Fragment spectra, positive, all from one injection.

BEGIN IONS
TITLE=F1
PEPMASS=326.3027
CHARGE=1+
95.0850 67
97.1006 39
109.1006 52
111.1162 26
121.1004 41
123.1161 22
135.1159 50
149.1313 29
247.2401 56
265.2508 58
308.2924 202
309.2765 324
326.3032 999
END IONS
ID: Ion formula C20H40NO2+; adduct and structure open. Eluted at 23.0 min.
Peak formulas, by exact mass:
- 95.0850: C7H11+
- 97.1006: C7H13+
- 109.1006: C8H13+
- 111.1162: C8H15+
- 121.1004: C9H13+
- 123.1161: C9H15+
- 135.1159: C10H15+
- 149.1313: C11H17+
- 247.2401: C18H31+
- 265.2508: C18H33O+
- 308.2924: C20H38NO+
- 309.2765: C20H37O2+
- 326.3032: C20H40NO2+ precursor

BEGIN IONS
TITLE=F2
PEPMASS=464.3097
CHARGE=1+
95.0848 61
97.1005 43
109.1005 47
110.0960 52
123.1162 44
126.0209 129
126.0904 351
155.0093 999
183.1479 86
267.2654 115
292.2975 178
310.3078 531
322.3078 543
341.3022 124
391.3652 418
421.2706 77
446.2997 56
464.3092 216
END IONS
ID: Ion formula C23H47NO6P+; adduct and structure open. Eluted at 23.8 min.
Peak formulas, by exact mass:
- 95.0848: C7H11+
- 97.1005: C7H13+
- 109.1005: C8H13+
- 110.0960: C7H12N+
- 123.1162: C9H15+
- 126.0904: C7H12NO+
- 155.0093: C3H8O5P+
- 267.2654: C18H35O+
- 292.2975: C20H38N+
- 310.3078: C20H40NO+
- 322.3078: C21H40NO+
- 341.3022: C21H41O3+
- 446.2997: C23H45NO5P+
- 464.3092: C23H47NO6P+ precursor

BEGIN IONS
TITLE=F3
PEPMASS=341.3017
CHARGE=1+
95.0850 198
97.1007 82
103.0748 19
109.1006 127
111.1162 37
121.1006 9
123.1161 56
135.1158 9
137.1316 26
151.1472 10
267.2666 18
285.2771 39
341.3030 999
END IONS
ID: Ion formula C21H41O3+; adduct and structure open. Eluted at 23.8 min.
Peak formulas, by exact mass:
- 95.0850: C7H11+
- 97.1007: C7H13+
- 103.0748: C5H11O2+
- 109.1006: C8H13+
- 111.1162: C8H15+
- 121.1006: C9H13+
- 123.1161: C9H15+
- 135.1158: C10H15+
- 137.1316: C10H17+
- 151.1472: C11H19+
- 267.2666: C18H35O+
- 285.2771: C18H37O2+
- 341.3030: C21H41O3+ precursor

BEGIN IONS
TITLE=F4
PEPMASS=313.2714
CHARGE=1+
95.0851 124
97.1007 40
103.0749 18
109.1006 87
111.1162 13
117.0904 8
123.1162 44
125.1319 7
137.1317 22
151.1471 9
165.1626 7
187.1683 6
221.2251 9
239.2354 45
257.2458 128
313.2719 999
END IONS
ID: Ion formula C19H37O3+; adduct and structure open. Eluted at 24.1 min.
Peak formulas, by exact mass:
- 95.0851: C7H11+
- 97.1007: C7H13+
- 103.0749: C5H11O2+
- 109.1006: C8H13+
- 111.1162: C8H15+
- 117.0904: C6H13O2+
- 123.1162: C9H15+
- 125.1319: C9H17+
- 137.1317: C10H17+
- 151.1471: C11H19+
- 165.1626: C12H21+
- 187.1683: C11H23O2+
- 221.2251: C16H29+
- 239.2354: C16H31O+
- 257.2458: C16H33O2+
- 313.2719: C19H37O3+ precursor

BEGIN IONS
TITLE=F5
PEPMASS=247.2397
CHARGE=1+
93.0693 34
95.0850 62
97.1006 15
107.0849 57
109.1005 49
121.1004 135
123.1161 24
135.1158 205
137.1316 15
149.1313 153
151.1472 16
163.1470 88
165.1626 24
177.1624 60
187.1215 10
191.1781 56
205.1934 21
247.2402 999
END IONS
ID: Ion formula C18H31+; adduct and structure open. Eluted at 24.2 min.
Peak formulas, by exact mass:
- 93.0693: C7H9+
- 95.0850: C7H11+
- 97.1006: C7H13+
- 107.0849: C8H11+
- 109.1005: C8H13+
- 121.1004: C9H13+
- 123.1161: C9H15+
- 135.1158: C10H15+
- 137.1316: C10H17+
- 149.1313: C11H17+
- 151.1472: C11H19+
- 163.1470: C12H19+
- 165.1626: C12H21+
- 177.1624: C13H21+
- 191.1781: C14H23+
- 205.1934: C15H25+
- 247.2402: C18H31+ precursor

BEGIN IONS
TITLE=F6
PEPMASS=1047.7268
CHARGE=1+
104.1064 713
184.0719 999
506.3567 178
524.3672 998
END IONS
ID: Ion formula C52H109N2O14P2+; adduct and structure open. Eluted at 24.3 min.
Peak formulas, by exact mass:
- 104.1064: C5H14NO+
- 184.0719: C5H15NO4P+
- 506.3567: C26H53NO6P+

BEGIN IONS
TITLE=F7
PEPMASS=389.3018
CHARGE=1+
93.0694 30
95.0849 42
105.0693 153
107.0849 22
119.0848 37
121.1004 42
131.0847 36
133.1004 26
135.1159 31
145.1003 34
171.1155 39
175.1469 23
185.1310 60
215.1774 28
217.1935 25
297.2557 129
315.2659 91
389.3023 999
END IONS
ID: Ion formula C25H41O3+; adduct and structure open. Eluted at 24.4 min.
Peak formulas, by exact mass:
- 93.0694: C7H9+
- 95.0849: C7H11+
- 105.0693: C8H9+
- 107.0849: C8H11+
- 119.0848: C9H11+
- 121.1004: C9H13+
- 131.0847: C10H11+
- 133.1004: C10H13+
- 135.1159: C10H15+
- 145.1003: C11H13+
- 171.1155: C13H15+
- 175.1469: C13H19+
- 185.1310: C14H17+
- 215.1774: C16H23+
- 217.1935: C16H25+
- 297.2557: C22H33+
- 315.2659: C22H35O+
- 389.3023: C25H41O3+ precursor

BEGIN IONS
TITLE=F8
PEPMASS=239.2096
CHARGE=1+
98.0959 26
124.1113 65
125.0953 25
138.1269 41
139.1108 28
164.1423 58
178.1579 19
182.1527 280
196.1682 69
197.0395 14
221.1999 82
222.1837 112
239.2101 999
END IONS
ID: Likely formula C14H26N2O ([M+H]+, ion C14H27N2O+). Eluted at 24.6 min.
Peak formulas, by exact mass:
- 98.0959: C6H12N+
- 124.1113: C8H14N+
- 125.0953: C8H13O+
- 138.1269: C9H16N+
- 139.1108: C9H15O+
- 164.1423: C11H18N+
- 178.1579: C12H20N+
- 182.1527: C11H20NO+
- 196.1682: C12H22NO+
- 221.1999: C14H25N2+
- 222.1837: C14H24NO+
- 239.2101: C14H27N2O+ precursor

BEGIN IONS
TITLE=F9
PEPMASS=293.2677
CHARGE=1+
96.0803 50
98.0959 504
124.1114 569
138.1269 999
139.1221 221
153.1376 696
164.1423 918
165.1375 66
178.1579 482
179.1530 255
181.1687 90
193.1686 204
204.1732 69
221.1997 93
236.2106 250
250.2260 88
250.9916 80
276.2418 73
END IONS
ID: Likely formula C17H32N4 ([M+H]+, ion C17H33N4+). Eluted at 24.7 min.
Peak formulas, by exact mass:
- 96.0803: C6H10N+
- 98.0959: C6H12N+
- 124.1114: C8H14N+
- 138.1269: C9H16N+
- 139.1221: C8H15N2+
- 153.1376: C9H17N2+
- 164.1423: C11H18N+
- 165.1375: C10H17N2+
- 178.1579: C12H20N+
- 179.1530: C11H19N2+
- 181.1687: C11H21N2+
- 193.1686: C12H21N2+
- 204.1732: C14H22N+
- 221.1997: C14H25N2+
- 236.2106: C14H26N3+
- 250.2260: C15H28N3+
- 276.2418: C17H30N3+

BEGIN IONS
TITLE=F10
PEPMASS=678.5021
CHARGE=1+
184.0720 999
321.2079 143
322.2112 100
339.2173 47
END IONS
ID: Lipid: PC 28:0 (C36H72NO8P, [M+H]+). Eluted at 24.7 min.
Peak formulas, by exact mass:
- 184.0720: C5H15NO4P+
- 321.2079: C22H27NO+•
- 322.2112: C15H33NO4P+

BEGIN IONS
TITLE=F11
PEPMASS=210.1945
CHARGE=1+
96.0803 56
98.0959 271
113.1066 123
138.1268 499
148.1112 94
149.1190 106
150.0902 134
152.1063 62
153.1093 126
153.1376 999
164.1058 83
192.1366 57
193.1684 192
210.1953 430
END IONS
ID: Likely formula C12H23N3 ([M+H]+, ion C12H24N3+). Eluted at 24.9 min.
Peak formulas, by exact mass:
- 96.0803: C6H10N+
- 98.0959: C6H12N+
- 113.1066: C6H13N2+
- 138.1268: C9H16N+
- 149.1190: C10H15N+•
- 153.1376: C9H17N2+
- 193.1684: C12H21N2+
- 210.1953: C12H24N3+ precursor

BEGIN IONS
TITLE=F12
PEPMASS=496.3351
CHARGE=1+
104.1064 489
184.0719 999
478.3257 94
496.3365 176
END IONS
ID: Level 3: LPC 16:0 | C24H50NO7P | [M+H]+. The spectrum gives chain length, not branching or attachment site. Eluted at 25.0 min.
Peak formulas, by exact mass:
- 104.1064: C5H14NO+
- 184.0719: C5H15NO4P+
- 478.3257: C24H49NO6P+
- 496.3365: C24H51NO7P+ precursor

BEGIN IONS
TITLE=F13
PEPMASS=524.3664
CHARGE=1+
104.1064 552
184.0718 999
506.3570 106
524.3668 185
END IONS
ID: Lipid: LPC 18:0 (C26H54NO7P, [M+H]+). Eluted at 25.3 min.
Peak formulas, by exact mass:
- 104.1064: C5H14NO+
- 184.0718: C5H15NO4P+
- 506.3570: C26H53NO6P+
- 524.3668: C26H55NO7P+ precursor

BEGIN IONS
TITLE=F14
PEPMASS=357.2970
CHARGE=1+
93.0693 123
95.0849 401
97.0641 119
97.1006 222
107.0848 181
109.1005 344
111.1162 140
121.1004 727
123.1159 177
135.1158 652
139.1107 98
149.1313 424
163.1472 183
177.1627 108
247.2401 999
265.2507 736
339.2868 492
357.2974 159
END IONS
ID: C21H40O4, seen as [M+H]+: MG 18:1. Eluted at 25.3 min.
Peak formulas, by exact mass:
- 93.0693: C7H9+
- 95.0849: C7H11+
- 97.0641: C6H9O+
- 97.1006: C7H13+
- 107.0848: C8H11+
- 109.1005: C8H13+
- 111.1162: C8H15+
- 121.1004: C9H13+
- 123.1159: C9H15+
- 135.1158: C10H15+
- 139.1107: C9H15O+
- 149.1313: C11H17+
- 163.1472: C12H19+
- 177.1627: C13H21+
- 247.2401: C18H31+
- 265.2507: C18H33O+
- 339.2868: C21H39O3+
- 357.2974: C21H41O4+ precursor

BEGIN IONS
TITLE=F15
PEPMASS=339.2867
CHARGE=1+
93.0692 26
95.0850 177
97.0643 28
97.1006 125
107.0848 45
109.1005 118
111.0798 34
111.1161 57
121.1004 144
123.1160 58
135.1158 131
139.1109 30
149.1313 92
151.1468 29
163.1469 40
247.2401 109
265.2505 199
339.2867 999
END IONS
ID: Ion formula C21H39O3+; adduct and structure open. Eluted at 25.3 min.
Peak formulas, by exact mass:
- 93.0692: C7H9+
- 95.0850: C7H11+
- 97.0643: C6H9O+
- 97.1006: C7H13+
- 107.0848: C8H11+
- 109.1005: C8H13+
- 111.0798: C7H11O+
- 111.1161: C8H15+
- 121.1004: C9H13+
- 123.1160: C9H15+
- 135.1158: C10H15+
- 139.1109: C9H15O+
- 149.1313: C11H17+
- 151.1468: C11H19+
- 163.1469: C12H19+
- 247.2401: C18H31+
- 265.2505: C18H33O+
- 339.2867: C21H39O3+ precursor

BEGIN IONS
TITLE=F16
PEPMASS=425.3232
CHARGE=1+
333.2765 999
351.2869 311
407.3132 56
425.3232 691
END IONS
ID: Likely formula C25H44O5 ([M+H]+, ion C25H45O5+). Class: Fatty Acyls. Eluted at 25.4 min.
Peak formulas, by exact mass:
- 333.2765: C22H37O2+
- 351.2869: C22H39O3+
- 407.3132: C25H43O4+
- 425.3232: C25H45O5+ precursor
Possible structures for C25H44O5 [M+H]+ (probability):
- 0.16 CCCCCc1oc(CCCCCCCCCCC(=O)OCC(O)CO)c(C)c1C (in silico)
- 0.05 CCCCCc1oc(CCCCCCCCCCC(=O)OC(CO)CO)c(C)c1C (in silico)
- 0.79 something else

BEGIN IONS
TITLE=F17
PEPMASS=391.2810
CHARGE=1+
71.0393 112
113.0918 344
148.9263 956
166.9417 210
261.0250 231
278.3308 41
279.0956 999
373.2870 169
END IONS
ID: No annotation. Eluted at 25.5 min.

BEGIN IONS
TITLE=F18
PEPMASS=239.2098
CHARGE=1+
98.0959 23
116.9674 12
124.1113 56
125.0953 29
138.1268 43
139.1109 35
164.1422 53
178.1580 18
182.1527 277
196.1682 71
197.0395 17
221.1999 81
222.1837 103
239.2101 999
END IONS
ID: Likely formula C14H26N2O ([M+H]+, ion C14H27N2O+). Eluted at 25.8 min.
Peak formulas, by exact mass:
- 98.0959: C6H12N+
- 124.1113: C8H14N+
- 125.0953: C8H13O+
- 138.1268: C9H16N+
- 139.1109: C9H15O+
- 164.1422: C11H18N+
- 178.1580: C12H20N+
- 182.1527: C11H20NO+
- 196.1682: C12H22NO+
- 221.1999: C14H25N2+
- 222.1837: C14H24NO+
- 239.2101: C14H27N2O+ precursor

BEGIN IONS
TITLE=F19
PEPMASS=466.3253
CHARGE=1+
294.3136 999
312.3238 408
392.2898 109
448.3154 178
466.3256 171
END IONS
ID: Likely formula C23H48NO6P ([M+H]+, ion C23H49NO6P+). Class: Glycerophospholipids. Eluted at 26.0 min.
Peak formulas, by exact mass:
- 294.3136: C20H40N+
- 312.3238: C20H42NO+
- 392.2898: C20H43NO4P+
- 448.3154: C23H47NO5P+
- 466.3256: C23H49NO6P+ precursor

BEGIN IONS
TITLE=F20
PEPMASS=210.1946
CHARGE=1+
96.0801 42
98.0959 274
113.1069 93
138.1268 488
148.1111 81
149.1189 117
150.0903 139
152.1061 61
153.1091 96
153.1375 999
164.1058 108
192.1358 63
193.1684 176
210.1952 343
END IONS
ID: Likely formula C12H23N3 ([M+H]+, ion C12H24N3+). Eluted at 26.0 min.
Peak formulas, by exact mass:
- 96.0801: C6H10N+
- 98.0959: C6H12N+
- 113.1069: C6H13N2+
- 138.1268: C9H16N+
- 149.1189: C10H15N+•
- 153.1375: C9H17N2+
- 193.1684: C12H21N2+
- 210.1952: C12H24N3+ precursor

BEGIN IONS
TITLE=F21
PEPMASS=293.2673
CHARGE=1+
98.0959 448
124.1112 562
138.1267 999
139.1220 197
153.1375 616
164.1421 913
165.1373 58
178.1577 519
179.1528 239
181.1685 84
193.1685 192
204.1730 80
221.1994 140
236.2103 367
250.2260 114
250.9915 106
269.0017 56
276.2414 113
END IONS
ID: Likely formula C17H32N4 ([M+H]+, ion C17H33N4+). Eluted at 26.0 min.
Peak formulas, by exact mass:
- 98.0959: C6H12N+
- 124.1112: C8H14N+
- 138.1267: C9H16N+
- 139.1220: C8H15N2+
- 153.1375: C9H17N2+
- 164.1421: C11H18N+
- 165.1373: C10H17N2+
- 178.1577: C12H20N+
- 179.1528: C11H19N2+
- 181.1685: C11H21N2+
- 193.1685: C12H21N2+
- 204.1730: C14H22N+
- 221.1994: C14H25N2+
- 236.2103: C14H26N3+
- 250.2260: C15H28N3+
- 276.2414: C17H30N3+

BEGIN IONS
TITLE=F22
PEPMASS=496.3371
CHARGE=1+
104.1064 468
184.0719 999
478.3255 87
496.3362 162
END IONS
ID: Level 3: LPC 16:0 | C24H50NO7P | [M+H]+. Eluted at 26.1 min.
Peak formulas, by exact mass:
- 104.1064: C5H14NO+
- 184.0719: C5H15NO4P+
- 478.3255: C24H49NO6P+
- 496.3362: C24H51NO7P+ precursor

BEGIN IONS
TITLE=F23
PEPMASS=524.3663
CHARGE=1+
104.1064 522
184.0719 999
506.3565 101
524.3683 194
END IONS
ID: LPC 18:0, C26H54NO7P, [M+H]+; lysophosphatidylcholine by its class-specific fragments. Eluted at 26.3 min.
Peak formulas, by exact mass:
- 104.1064: C5H14NO+
- 184.0719: C5H15NO4P+
- 506.3565: C26H53NO6P+
- 524.3683: C26H55NO7P+ precursor

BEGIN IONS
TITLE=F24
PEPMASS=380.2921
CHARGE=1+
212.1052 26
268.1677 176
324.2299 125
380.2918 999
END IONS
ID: Likely formula C26H37NO ([M+H]+, ion C26H38NO+). Eluted at 26.4 min.
Peak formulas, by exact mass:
- 212.1052: C14H14NO+
- 268.1677: C18H22NO+
- 324.2299: C22H30NO+
- 380.2918: C26H38NO+ precursor
Possible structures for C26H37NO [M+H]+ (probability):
- 0.22 2-phenyl-N-(2,4,6-tritert-butylphenyl)acetamide, CC(C)(C)c1cc(C(C)(C)C)c(NC(=O)Cc2ccccc2)c(C(C)(C)C)c1
- 0.04 Cc1ccc(C(=O)Nc2c(C(C)(C)C)cc(C(C)(C)C)cc2C(C)(C)C)cc1 (in silico)
- 0.74 something else

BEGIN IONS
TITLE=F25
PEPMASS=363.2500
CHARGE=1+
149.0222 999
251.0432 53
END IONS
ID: Likely formula C22H34O4 ([M+H]+, ion C22H35O4+). Eluted at 26.6 min.
Peak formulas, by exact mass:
- 149.0222: C8H5O3+
Possible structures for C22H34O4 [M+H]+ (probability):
- 0.09 Diheptyl phthalate, CCCCCCCOC(=O)c1ccccc1C(=O)OCCCCCCC
- 0.05 2-tetradecoxycarbonylbenzoic acid, CCCCCCCCCCCCCCOC(=O)c1ccccc1C(=O)O
- 0.04 Diisoheptyl phthalate, CC(C)CCCCOC(=O)c1ccccc1C(=O)OCCCCC(C)C
- 0.82 something else

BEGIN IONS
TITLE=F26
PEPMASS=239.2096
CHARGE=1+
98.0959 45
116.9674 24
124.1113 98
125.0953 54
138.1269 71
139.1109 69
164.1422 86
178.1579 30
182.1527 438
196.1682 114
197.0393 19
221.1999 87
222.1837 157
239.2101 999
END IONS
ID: Likely formula C14H26N2O ([M+H]+, ion C14H27N2O+). Eluted at 26.8 min.
Peak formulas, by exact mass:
- 98.0959: C6H12N+
- 124.1113: C8H14N+
- 125.0953: C8H13O+
- 138.1269: C9H16N+
- 139.1109: C9H15O+
- 164.1422: C11H18N+
- 178.1579: C12H20N+
- 182.1527: C11H20NO+
- 196.1682: C12H22NO+
- 221.1999: C14H25N2+
- 222.1837: C14H24NO+
- 239.2101: C14H27N2O+ precursor

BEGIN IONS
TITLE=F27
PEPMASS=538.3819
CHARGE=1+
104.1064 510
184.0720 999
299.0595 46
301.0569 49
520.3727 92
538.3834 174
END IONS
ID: [M+H]+ of LPC 19:0, C27H56NO7P (rule-based lipid annotation). Eluted at 27.0 min.
Peak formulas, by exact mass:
- 104.1064: C5H14NO+
- 184.0720: C5H15NO4P+
- 520.3727: C27H55NO6P+
- 538.3834: C27H57NO7P+ precursor

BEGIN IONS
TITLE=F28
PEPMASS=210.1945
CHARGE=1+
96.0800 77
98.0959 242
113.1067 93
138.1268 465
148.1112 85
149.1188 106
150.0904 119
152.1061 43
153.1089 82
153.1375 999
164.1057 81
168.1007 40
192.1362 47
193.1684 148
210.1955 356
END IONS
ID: Likely formula C12H23N3 ([M+H]+, ion C12H24N3+). Eluted at 27.1 min.
Peak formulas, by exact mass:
- 96.0800: C6H10N+
- 98.0959: C6H12N+
- 113.1067: C6H13N2+
- 138.1268: C9H16N+
- 149.1188: C10H15N+•
- 153.1375: C9H17N2+
- 193.1684: C12H21N2+
- 210.1955: C12H24N3+ precursor

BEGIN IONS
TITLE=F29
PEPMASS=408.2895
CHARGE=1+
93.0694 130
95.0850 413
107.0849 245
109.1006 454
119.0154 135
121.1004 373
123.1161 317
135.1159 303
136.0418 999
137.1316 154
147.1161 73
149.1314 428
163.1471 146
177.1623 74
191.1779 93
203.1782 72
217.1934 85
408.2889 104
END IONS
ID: Likely formula C24H41NO2S ([M+H]+, ion C24H42NO2S+). Class: Prenol lipids. Eluted at 27.1 min.
Peak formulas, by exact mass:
- 93.0694: C7H9+
- 95.0850: C7H11+
- 107.0849: C8H11+
- 109.1006: C8H13+
- 119.0154: C4H7O2S+
- 121.1004: C9H13+
- 123.1161: C9H15+
- 135.1159: C10H15+
- 136.0418: C4H10NO2S+
- 137.1316: C10H17+
- 147.1161: C11H15+
- 149.1314: C11H17+
- 163.1471: C12H19+
- 177.1623: C13H21+
- 191.1779: C14H23+
- 203.1782: C15H23+
- 217.1934: C16H25+
- 408.2889: C24H42NO2S+ precursor
Possible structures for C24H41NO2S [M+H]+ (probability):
- 0.33 COC(=O)C(N)CSCC=C(C)CCC=C(C)CCC=C(C)CCC=C(C)C
- 0.05 COC(=O)C(CS)NCC=C(C)CCC=C(C)CCC=C(C)CCC=C(C)C
- 0.03 COC(=O)C(N)CSC(C=C(C)CCC=C(C)C)CC=C(C)CCC=C(C)C
- 0.59 something else

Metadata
Sample origin: Mus musculus
Strain: C57BL/6J
Method: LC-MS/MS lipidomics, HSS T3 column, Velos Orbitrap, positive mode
Material: lung
Title: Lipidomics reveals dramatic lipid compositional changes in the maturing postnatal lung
